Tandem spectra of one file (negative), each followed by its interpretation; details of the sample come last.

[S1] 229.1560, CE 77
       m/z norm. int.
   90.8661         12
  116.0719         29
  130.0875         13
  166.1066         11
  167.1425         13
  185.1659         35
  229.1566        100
C11H21N2O3-; most likely C11H22N2O3 as [M-H]-. No structure assigned. Elutes at 2.8 min.
Possible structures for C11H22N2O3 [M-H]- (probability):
- 24% Valylleucine, CC(C)CC(NC(=O)C(N)C(C)C)C(=O)O
- 15% ValylIsoleucine, CCC(C)C(NC(=O)C(N)C(C)C)C(=O)O
- 3% Leucylvaline, CC(C)CC(N)C(=O)NC(C(=O)O)C(C)C
- 58% none of these
Fragment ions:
- 116.0719 = C5H10NO2-
- 130.0875 = C6H12NO2- (loss of C5H9NO)
- 185.1659 = C10H21N2O- (loss of CO2)
- 229.1566 = C11H21N2O3- precursor

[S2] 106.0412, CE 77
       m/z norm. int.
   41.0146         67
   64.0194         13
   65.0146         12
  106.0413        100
C5H4N3-; most likely C5H5N3 as [M-H]-. No structure assigned. Elutes at 2.8 min.
Possible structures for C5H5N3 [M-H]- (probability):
- 11% 5-ethynyl-1H-imidazol-2-amine, C#Cc1cnc(N)[nH]1
- 4% CC(CC#N)=NC#N (in silico)
- 85% none of these
Fragment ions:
- 64.0194 = C4H2N- (loss of CH2N2)
- 65.0146 = C3HN2- (loss of C2H3N)
- 106.0413 = C5H4N3- precursor

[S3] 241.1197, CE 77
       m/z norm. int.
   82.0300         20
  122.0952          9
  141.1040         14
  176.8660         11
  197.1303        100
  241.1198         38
C11H17N2O4-; most likely C11H18N2O4 as [M-H]-. No structure assigned. Likely class: Carboxylic acids and derivatives. Elutes at 2.8 min.
Possible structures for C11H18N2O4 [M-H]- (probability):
- 6% Pyroglutamylleucine, CC(C)CC(NC(=O)C1CCC(=O)N1)C(=O)O
- 6% PyroglutamylIsoleucine, CCC(C)C(NC(=O)C1CCC(=O)N1)C(=O)O
- 88% none of these
Fragment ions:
- 82.0300 = C4H4NO-
- 141.1040 = C7H13N2O-
- 197.1303 = C10H17N2O2- (loss of CO2)
- 241.1198 = C11H17N2O4- precursor

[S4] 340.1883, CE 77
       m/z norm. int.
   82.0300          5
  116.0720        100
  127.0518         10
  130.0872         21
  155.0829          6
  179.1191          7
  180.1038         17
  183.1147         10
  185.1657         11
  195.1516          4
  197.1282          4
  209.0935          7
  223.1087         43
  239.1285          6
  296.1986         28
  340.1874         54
Ion formula C16H26N3O5-; adduct and structure open. Elutes at 2.8 min.
Fragment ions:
- 82.0300 = C4H4NO-
- 116.0720 = C5H10NO2-
- 127.0518 = C5H7N2O2-
- 130.0872 = C6H12NO2-
- 155.0829 = C7H11N2O2-
- 179.1191 = C10H15N2O-
- 180.1038 = C10H14NO2-
- 183.1147 = C9H15N2O2-
- 185.1657 = C10H21N2O-
- 209.0935 = C10H13N2O3-
- 223.1087 = C11H15N2O3-
- 239.1285 = C13H19O4-
- 296.1986 = C15H26N3O3- (loss of CO2)
- 340.1874 = C16H26N3O5- precursor

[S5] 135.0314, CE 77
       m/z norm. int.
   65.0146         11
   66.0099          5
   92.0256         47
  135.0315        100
Ion formula C5H3N4O-; adduct and structure open. Likely class: Imidazopyrimidines. Elutes at 2.9 min.
Fragment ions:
- 65.0146 = C3HN2- (loss of C2H2N2O)
- 92.0256 = C4H2N3- (loss of HNCO)
- 135.0315 = C5H3N4O- precursor

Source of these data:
Species: Escherichia coli
Acquired on: Thermo Orbitrap Exploris 240
Sample metadata: time: 0 h; material: bacterial cell pellet; dose: 4x MIC; strain: clinical isolate
Project: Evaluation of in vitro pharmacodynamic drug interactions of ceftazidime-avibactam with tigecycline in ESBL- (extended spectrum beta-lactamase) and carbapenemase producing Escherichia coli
